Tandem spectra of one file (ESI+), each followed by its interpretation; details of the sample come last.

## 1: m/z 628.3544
67.0551; 50 C5H7+ | 69.0707; 35 C5H9+ | 81.0706; 56 C6H9+ | 95.0861; 51 C7H11+ | 109.1016; 45 C8H13+ | 121.1015; 65 C9H13+ | 135.1169; 46 C10H15+ | 205.1953; 92 C15H25+ | 223.2059; 100 C15H27O+ | 269.2114; 100 C16H29O3+
-> C28H54NO14+; most likely C28H50O14 as [M+NH4]+. No structure assigned. Collision energy 27.5.
Candidates for C28H50O14 [M+NH4]+, with the chance of each: 0.09 O=C(CCCCCCCCCCCCCCC(=O)OC1OC(CO)C(O)C(O)C1O)OC1OC(CO)C(O)C(O)C1O (in silico); 0.03 O=C(O)CCCCCCCCCCCCCCC(=O)OC1OC(CO)C(O)C(O)C1OC1OC(CO)C(O)C(O)C1O (in silico); 0.88 other

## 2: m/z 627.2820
243.1132; 24 C14H15N2O2+ | 267.1136; 8 C16H15N2O2+ | 325.1546; 12 C19H21N2O3+ | 465.1882; 15 | 479.2064; 5 | 535.2347; 7 C32H31N4O4+ (loss of C3H8O3) | 549.2493; 14 C33H33N4O4+ (loss of C2H6O3) | 567.2606; 87 C33H35N4O5+ (loss of C2H4O2) | 595.2556; 100 C34H35N4O6+ (loss of CH4O) | 627.2819; 41 precursor
-> C35H39N4O7+; most likely C35H38N4O7 as [M+H]+. No structure assigned. Collision energy 27.5.
Candidates for C35H38N4O7 [M+H]+, with the chance of each: 0.11 C=CC1=C(C)C(=CC2=NC(=C3c4[nH]c(Cc5[nH]c(C=O)c(C)c5CC)c(C)c4C(=O)C3C(=O)OC)C(CCC(=O)O)C2C)NC1=O; 0.89 other

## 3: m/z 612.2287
57.0344; 25 C3H5O+ | 99.0082; 27 C4H3O3+ | 173.0446; 100 C7H9O5+ | 183.0805; 12 C13H11O+ | 211.0755; 19 C14H11O2+ | 235.0755; 11 C16H11O2+ | 243.1019; 20 C15H15O3+ | 295.0966; 12 C18H15O4+ | 323.0914; 13 C19H15O5+ | 397.1287; 20
-> C28H38NO14+; most likely C28H34O14 as [M+NH4]+. No structure assigned. Collision energy 27.5.

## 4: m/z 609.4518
67.0551; 28 C5H7+ | 79.0550; 17 C6H7+ | 81.0706; 25 C6H9+ | 91.0549; 17 C7H7+ | 93.0706; 20 C7H9+ | 95.0862; 21 C7H11+ | 105.0704; 18 C8H9+ | 119.0858; 16 C9H11+ | 131.0859; 17 C10H11+ | 609.4521; 100 precursor
-> The ion is C39H61O5+. Collision energy 27.5.

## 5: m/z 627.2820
243.1130; 23 C14H15N2O2+ | 267.1136; 7 C16H15N2O2+ | 325.1559; 9 C19H21N2O3+ | 327.1342; 7 C18H19N2O4+ | 465.1889; 15 | 535.2354; 6 C32H31N4O4+ (loss of C3H8O3) | 549.2502; 13 C33H33N4O4+ (loss of C2H6O3) | 567.2609; 67 C33H35N4O5+ (loss of C2H4O2) | 595.2556; 46 C34H35N4O6+ (loss of CH4O) | 627.2819; 100 precursor
-> C35H39N4O7+; most likely C35H38N4O7 as [M+H]+. No structure assigned. Collision energy 27.5.
Candidates for C35H38N4O7 [M+H]+, with the chance of each: 0.11 C=CC1=C(C)C(=CC2=NC(=C3c4[nH]c(Cc5[nH]c(C=O)c(C)c5CC)c(C)c4C(=O)C3C(=O)OC)C(CCC(=O)O)C2C)NC1=O; 0.89 other

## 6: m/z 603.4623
55.0552; 54 C4H7+ | 67.0552; 58 C5H7+ | 81.0707; 58 C6H9+ | 91.0549; 80 C7H7+ | 105.0704; 68 C8H9+ | 131.0858; 92 C10H11+ | 143.0858; 100 C11H11+ | 145.1014; 83 C11H13+ | 273.1850; 53 C18H25O2+ | 313.2740; 82 C19H37O3+
-> C37H63O6+; most likely C37H66O8 as [M+H-2H2O]+. No structure assigned. Collision energy 27.5.

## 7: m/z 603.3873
79.0550; 3 C6H7+ | 81.0706; 4 C6H9+ | 91.0548; 2 C7H7+ | 93.0706; 3 C7H9+ | 95.0862; 3 C7H11+ | 105.0705; 2 C8H9+ | 251.1253; 3 C12H20NaO4+ | 269.1363; 12 C12H22NaO5+ | 585.3741; 6 | 603.3870; 100 precursor
-> C33H56NaO8+; most likely C33H56O8 as [M+Na]+. No structure assigned. Collision energy 27.5.

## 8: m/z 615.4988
67.0551; 52 C5H7+ | 79.0550; 29 C6H7+ | 81.0706; 60 C6H9+ | 93.0705; 38 C7H9+ | 95.0862; 46 C7H11+ | 105.0704; 23 C8H9+ | 107.0860; 22 C8H11+ | 109.1016; 22 C8H13+ | 119.0860; 26 C9H11+ | 615.4990; 100 precursor
-> C39H67O5+; most likely C39H66O5 as [M+H]+. No structure assigned. Collision energy 27.5.

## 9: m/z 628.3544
67.0551; 39 C5H7+ | 69.0707; 36 C5H9+ | 81.0706; 57 C6H9+ | 95.0861; 43 C7H11+ | 109.1017; 42 C8H13+ | 121.1016; 59 C9H13+ | 135.1171; 53 C10H15+ | 205.1951; 91 C15H25+ | 223.2060; 100 C15H27O+ | 269.2117; 95 C16H29O3+
-> C28H54NO14+; most likely C28H50O14 as [M+NH4]+. No structure assigned. Collision energy 27.5.
Candidates for C28H50O14 [M+NH4]+, with the chance of each: 0.09 O=C(CCCCCCCCCCCCCCC(=O)OC1OC(CO)C(O)C(O)C1O)OC1OC(CO)C(O)C(O)C1O (in silico); 0.03 O=C(O)CCCCCCCCCCCCCCC(=O)OC1OC(CO)C(O)C(O)C1OC1OC(CO)C(O)C(O)C1O (in silico); 0.88 other

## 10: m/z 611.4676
67.0551; 49 C5H7+ | 79.0550; 38 C6H7+ | 81.0707; 50 C6H9+ | 91.0549; 35 C7H7+ | 93.0705; 41 C7H9+ | 95.0862; 43 C7H11+ | 105.0704; 31 C8H9+ | 119.0859; 32 C9H11+ | 131.0858; 28 C10H11+ | 611.4676; 100 precursor
-> The ion is C39H63O5+. Collision energy 27.5.

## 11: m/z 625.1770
258.0525; 4 | 285.0396; 2 | 286.0473; 34 C15H10O6+• | 301.0707; 100 C16H13O6+ | 302.0738; 1 | 463.1238; 26 C22H23O11+ | 625.1752; 2 precursor
-> The ion is C28H33O16+. Collision energy 27.5.

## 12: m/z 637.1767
81.0342; 7 C5H5O+ | 97.0290; 6 C5H5O2+ | 117.0339; 8 C8H5O+ | 121.0288; 100 C7H5O2+ | 135.0443; 14 C8H7O2+ | 139.0391; 17 C7H7O3+ | 145.0286; 9 C9H5O2+ | 163.0392; 86 C9H7O3+ | 265.0712; 12 C13H13O6+ | 283.0818; 7 C13H15O7+
-> The ion is C29H33O16+. Collision energy 27.5.

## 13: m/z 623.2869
419.2264; 5 C30H29NO+• | 431.1873; 4 | 445.2009; 9 | 446.2098; 5 | 447.2211; 6 C31H29NO2+• | 476.2209; 6 | 477.2298; 8 C30H29N4O2+ | 533.2552; 15 C33H33N4O3+ (loss of C3H6O3) | 563.2657; 16 C34H35N4O4+ (loss of C2H4O2) | 623.2867; 100 precursor
-> C36H39N4O6+; most likely C36H38N4O6 as [M+H]+. No structure assigned. Likely class: Tetrapyrroles and derivatives. Collision energy 27.5.

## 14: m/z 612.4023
118.0655; 4 C8H8N+ | 125.0001; 6 C2H6O4P+ | 144.0810; 12 C10H10N+ | 158.0967; 5 C11H12N+ | 176.1436; 23 C12H18N+ | 202.1593; 100 C14H20N+ | 220.1698; 94 C14H22NO+ | 300.1363; 66 C14H23NO4P+ | 594.3919; 7 C33H57NO6P+ (loss of H2O) | 612.4021; 29 precursor
-> Formula only (level 4): C33H58NO7P, [M+H]+. Collision energy 27.5.

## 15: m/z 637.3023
431.1818; 4 | 445.2009; 11 | 458.2097; 9 | 459.2186; 7 | 460.2292; 7 C32H30NO2+ | 461.1959; 5 C28H29O6+ | 518.2307; 5 C29H32N3O6+ | 533.2586; 4 C35H35NO4+• | 605.2765; 13 C36H37N4O5+ (loss of CH4O) | 637.3026; 100 precursor
-> C37H41N4O6+; most likely C37H40N4O6 as [M+H]+. No structure assigned. Likely class: Tetrapyrroles and derivatives. Collision energy 27.5.
Candidates for C37H40N4O6 [M+H]+, with the chance of each: 0.17 C=CC1=C(C)C2=CC3=NC(=C(CC(=O)OC)C4=NC(=CC5=NC(=CC1=N2)C(C)=C5CC)C(C)=C4C(=O)OC)C(CCC(=O)OC)C3C; 0.09 C=Cc1c2[nH]c(c1C)C=C1NC(=C3c4[nH]c(c(C)c4C(=O)C3C(=O)OC)C=c3[nH]c(c(C=O)c3CC)=C2)C(CCC(=O)OCC)C1C; 0.74 other

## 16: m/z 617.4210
91.0549; 73 C7H7+ | 93.0705; 83 C7H9+ | 105.0704; 100 C8H9+ | 107.0860; 83 C8H11+ | 119.0859; 87 C9H11+ | 121.1015; 97 C9H13+ | 133.1014; 58 C10H13+ | 145.1015; 58 C11H13+ | 157.1014; 61 C12H13+ | 167.1069; 84 C10H15O2+
-> C40H57O5+; most likely C40H56O5 as [M+H]+. No structure assigned. Collision energy 27.5.

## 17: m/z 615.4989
67.0551; 57 C5H7+ | 69.0708; 25 C5H9+ | 79.0550; 29 C6H7+ | 81.0706; 56 C6H9+ | 93.0705; 39 C7H9+ | 95.0861; 47 C7H11+ | 105.0704; 23 C8H9+ | 107.0860; 27 C8H11+ | 119.0859; 23 C9H11+ | 615.4990; 100 precursor
-> C39H67O5+; most likely C39H66O5 as [M+H]+. No structure assigned. Likely class: Glycerolipids. Collision energy 27.5.

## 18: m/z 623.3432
67.0552; 42 C5H7+ | 79.0550; 39 C6H7+ | 81.0706; 45 C6H9+ | 91.0549; 48 C7H7+ | 129.0702; 36 C10H9+ | 131.0858; 39 C10H11+ | 351.2321; 44 C24H31O2+ | 369.2431; 34 C24H33O3+ | 443.2798; 100 C27H39O5+ | 461.2908; 60 C27H41O6+
-> The ion is C33H51O11+. Collision energy 27.5.

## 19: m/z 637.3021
421.2391; 11 | 429.2095; 12 | 485.2363; 16 C34H31NO2+• | 503.2449; 24 | 517.2623; 10 | 535.2712; 29 C33H35N4O3+ | 545.2555; 91 C34H33N4O3+ (loss of C3H8O3) | 573.2502; 19 C35H33N4O4+ (loss of C2H8O2) | 605.2764; 85 C36H37N4O5+ (loss of CH4O) | 637.3025; 100 precursor
-> C37H41N4O6+; most likely C37H40N4O6 as [M+H]+. No structure assigned. Collision energy 27.5.
Candidates for C37H40N4O6 [M+H]+, with the chance of each: 0.23 C=Cc1c(C)c2cc3[nH]c(cc4nc(c(CC(=O)OC)c5nc(cc1[nH]2)C(C)=C5C(=O)OC)C(CCC(=O)OC)C4C)c(C)c3C=C; 0.77 other

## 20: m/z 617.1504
153.0185; 5 C7H5O4+ | 155.0340; 7 C7H7O4+ | 170.0575; 25 C8H10O4+• | 257.0446; 7 C14H9O5+ | 258.0523; 6 | 286.0475; 12 C15H10O6+• | 287.0551; 100 C15H11O6+ | 437.0880; 9 C23H17O9+ | 455.0986; 19 C23H19O10+ | 617.1495; 25 precursor
-> C29H29O15+; most likely C29H28O15 as [M+H]+. No structure assigned. Collision energy 27.5.

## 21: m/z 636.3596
67.0551; 67 C5H7+ | 81.0343; 38 C5H5O+ | 81.0706; 21 C6H9+ | 91.0549; 20 C7H7+ | 109.1017; 55 C8H13+ | 193.1228; 28 C12H17O2+ | 211.1331; 39 C12H19O3+ | 229.1438; 58 C12H21O4+ | 285.1699; 31 C15H25O5+ | 439.2695; 100 C24H39O7+
-> C30H54NO13+; most likely C30H50O13 as [M+NH4]+. No structure assigned. Collision energy 27.5.

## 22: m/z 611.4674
67.0551; 46 C5H7+ | 79.0551; 36 C6H7+ | 81.0706; 43 C6H9+ | 91.0549; 31 C7H7+ | 93.0706; 42 C7H9+ | 95.0862; 37 C7H11+ | 105.0705; 38 C8H9+ | 119.0859; 32 C9H11+ | 133.1014; 29 C10H13+ | 611.4675; 100 precursor
-> The ion is C39H63O5+. Collision energy 27.5.

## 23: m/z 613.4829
67.0551; 51 C5H7+ | 79.0550; 34 C6H7+ | 81.0706; 51 C6H9+ | 91.0549; 25 C7H7+ | 93.0705; 37 C7H9+ | 95.0861; 49 C7H11+ | 105.0704; 27 C8H9+ | 107.0861; 24 C8H11+ | 119.0859; 24 C9H11+ | 613.4828; 100 precursor
-> C39H65O5+; most likely C39H64O5 as [M+H]+. No structure assigned. Likely class: Glycerolipids. Collision energy 27.5.

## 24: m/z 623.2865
429.2096; 6 | 459.2148; 4 | 485.2345; 6 | 487.2532; 4 | 517.2602; 5 | 531.2396; 4 C33H31N4O3+ (loss of C3H8O3) | 545.2550; 46 C34H33N4O3+ (loss of C2H6O3) | 563.2631; 13 | 605.2762; 5 C36H37N4O5+ (loss of H2O) | 623.2859; 100 precursor
-> C36H39N4O6+; most likely C36H38N4O6 as [M+H]+. No structure assigned. Likely class: Tetrapyrroles and derivatives. Collision energy 27.5.
Candidates for C36H38N4O6 [M+H]+, with the chance of each: 0.10 C=Cc1c(C)c2cc3nc(cc4nc(cc5[nH]c(cc1[nH]2)c(C)c5CCC(=O)O)C(CCC(=O)O)=C4C)C(C)=C3C(C)OC(C)=O; 0.05 C=Cc1c(C)c2cc3nc(cc4nc(cc5[nH]c(cc1[nH]2)c(C)c5C(C)OC(C)=O)C(C)=C4CCC(=O)O)C(CCC(=O)O)=C3C; 0.85 other

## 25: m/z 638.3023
69.0707; 7 C5H9+ | 95.0860; 5 C7H11+ | 105.0703; 8 C8H9+ | 107.0860; 4 | 109.1016; 4 | 119.0859; 34 C9H11+ | 133.1013; 24 C10H13+ | 147.1170; 4 C11H15+ | 175.1483; 100 C13H19+ | 193.1589; 10 C13H21O+
-> C28H48NO15+; most likely C28H44O15 as [M+NH4]+. No structure assigned. Collision energy 27.5.

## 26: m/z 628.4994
57.0708; 30 C4H9+ | 67.0551; 11 C5H7+ | 71.0864; 28 C5H11+ | 73.0656; 8 C4H9O+ | 81.0706; 13 C6H9+ | 85.1019; 16 C6H13+ | 87.0447; 9 C4H7O2+ | 89.0604; 100 C4H9O2+ | 133.0861; 52 C6H13O3+ | 177.1124; 21 C8H17O4+
-> C32H70NO10+; most likely C32H66O10 as [M+NH4]+. No structure assigned. Likely class: Organooxygen compounds. Collision energy 27.5.
Candidates for C32H66O10 [M+NH4]+, with the chance of each: 0.50 CCCCCCCCCCCCCCOCCOCCOCCOCCOCCOCCOCCOCCOCCO; 0.50 other

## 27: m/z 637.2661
419.2260; 3 C30H29NO+• | 431.1812; 3 | 445.2026; 5 | 463.2176; 4 C34H27N2+ | 490.1996; 8 | 491.2079; 12 | 503.2067; 4 C30H31O7+ | 533.2559; 6 | 577.2449; 24 C34H33N4O5+ (loss of C2H4O2) | 637.2661; 100 precursor
-> C36H37N4O7+; most likely C36H36N4O7 as [M+H]+. No structure assigned. Collision energy 27.5.
Candidates for C36H36N4O7 [M+H]+, with the chance of each: 0.10 C=CC1=C(C)C2=NC1=CC1=NC(=CC3=NC4=C(C5=NC(=C2)C(C)C5CCC(=O)OC)C(O)(C(=O)OC)OC(=O)C4=C3C)C(CC)=C1C; 0.90 other

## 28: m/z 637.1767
81.0342; 7 C5H5O+ | 97.0290; 7 C5H5O2+ | 117.0339; 7 C8H5O+ | 121.0287; 100 C7H5O2+ | 135.0443; 15 C8H7O2+ | 139.0390; 18 C7H7O3+ | 145.0285; 12 C9H5O2+ | 163.0391; 89 C9H7O3+ | 265.0707; 13 C13H13O6+ | 283.0818; 6 C13H15O7+
-> The ion is C29H33O16+. Collision energy 27.5.

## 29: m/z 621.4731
67.0551; 65 C5H7+ | 81.0705; 41 C6H9+ | 95.0496; 49 C6H7O+ | 95.0863; 42 C7H11+ | 109.0653; 63 C7H9O+ | 135.0807; 44 C9H11O+ | 273.1859; 40 C18H25O2+ | 291.1957; 100 C18H27O3+ | 313.2734; 48 | 603.4618; 42 C37H63O6+ (loss of H2O)
-> The ion is C37H65O7+. Collision energy 27.5.

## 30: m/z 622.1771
78.0346; 12 C5H4N+ | 81.0342; 14 C5H5O+ | 106.0292; 52 C6H4NO+ | 124.0396; 100 C6H6NO2+ | 135.0442; 17 C8H7O2+ | 145.0285; 12 C9H5O2+ | 163.0391; 80 C9H7O3+ | 250.0711; 21 C12H12NO5+ | 268.0817; 52 C12H14NO6+ | 430.1136; 73 C21H20NO9+
-> The ion is C28H32NO15+. Collision energy 27.5.

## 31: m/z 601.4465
55.0551; 54 C4H7+ | 69.0707; 57 C5H9+ | 81.0706; 46 C6H9+ | 83.0862; 51 C6H11+ | 91.0548; 69 C7H7+ | 105.0703; 58 C8H9+ | 131.0857; 75 C10H11+ | 143.0857; 71 C11H11+ | 145.1013; 80 C11H13+ | 311.2582; 100 C19H35O3+
-> The ion is C37H61O6+. Collision energy 27.5.

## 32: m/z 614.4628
67.0551; 60 C5H7+ | 81.0342; 77 C5H5O+ | 81.0706; 69 C6H9+ | 91.0551; 32 C7H7+ | 95.0498; 39 C6H7O+ | 95.0863; 48 C7H11+ | 119.0859; 33 C9H11+ | 267.1593; 100 C15H23O4+ | 337.2742; 100 C21H37O3+ | 529.3896; 76 C33H53O5+ (loss of CH11NO3)
-> C34H64NO8+; most likely C34H60O8 as [M+NH4]+. No structure assigned. Collision energy 27.5.

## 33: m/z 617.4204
81.0707; 58 C6H9+ | 91.0548; 70 C7H7+ | 93.0705; 85 C7H9+ | 105.0704; 100 C8H9+ | 107.0860; 71 C8H11+ | 119.0859; 74 C9H11+ | 121.1016; 98 C9H13+ | 145.1014; 60 C11H13+ | 157.1015; 55 C12H13+ | 167.1068; 73 C10H15O2+
-> Tentative composition C40H57O5+. Collision energy 27.5.

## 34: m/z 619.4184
55.0552; 3 C4H7+ | 67.0552; 5 C5H7+ | 69.0707; 3 C5H9+ | 81.0706; 4 C6H9+ | 83.0862; 2 C6H11+ | 95.0863; 3 C7H11+ | 211.1336; 2 C12H19O3+ | 283.1520; 14 C13H24NaO5+ | 339.1783; 5 C16H28NaO6+ | 619.4185; 100 precursor
-> C34H60NaO8+; most likely C34H60O8 as [M+Na]+. No structure assigned. Collision energy 27.5.

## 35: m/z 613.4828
67.0551; 52 C5H7+ | 79.0550; 28 C6H7+ | 81.0706; 52 C6H9+ | 93.0705; 35 C7H9+ | 95.0861; 40 C7H11+ | 105.0704; 21 C8H9+ | 107.0860; 23 C8H11+ | 109.1016; 23 C8H13+ | 119.0859; 22 C9H11+ | 613.4828; 100 precursor
-> C39H65O5+; most likely C39H64O5 as [M+H]+. No structure assigned. Likely class: Glycerolipids. Collision energy 27.5.

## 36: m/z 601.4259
81.0706; 34 C6H9+ | 91.0549; 31 C7H7+ | 93.0705; 44 C7H9+ | 95.0862; 35 C7H11+ | 105.0704; 56 C8H9+ | 119.0859; 59 C9H11+ | 145.1014; 42 C11H13+ | 157.1014; 30 C12H13+ | 165.0913; 51 C10H13O2+ | 221.1536; 100 C14H21O2+
-> The ion is C40H57O4+. Collision energy 27.5.

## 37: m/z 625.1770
85.0291; 1 | 151.0391; 1 | 258.0527; 9 | 286.0474; 31 C15H10O6+• | 301.0709; 100 C16H13O6+ | 302.0745; 1 | 463.1239; 10 C22H23O11+
-> The ion is C28H33O16+. Collision energy 27.5.

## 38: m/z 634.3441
67.0551; 62 C5H7+ | 79.0550; 13 C6H7+ | 81.0707; 18 C6H9+ | 93.0706; 17 C7H9+ | 109.1017; 62 C8H13+ | 163.1120; 15 C11H15O+ | 173.1177; 17 C9H17O3+ | 229.1437; 88 C12H21O4+ | 283.1543; 81 C15H23O5+ | 437.2540; 100 C24H37O7+
-> C30H52NO13+; most likely C30H48O13 as [M+NH4]+. No structure assigned. Collision energy 27.5.

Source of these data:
Organism listed for the study: Juncus setchuensis
MS platform: Q Exactive
Study: Reference metabolome of Juncus setchuensis, several tissues, redundant spectra removed
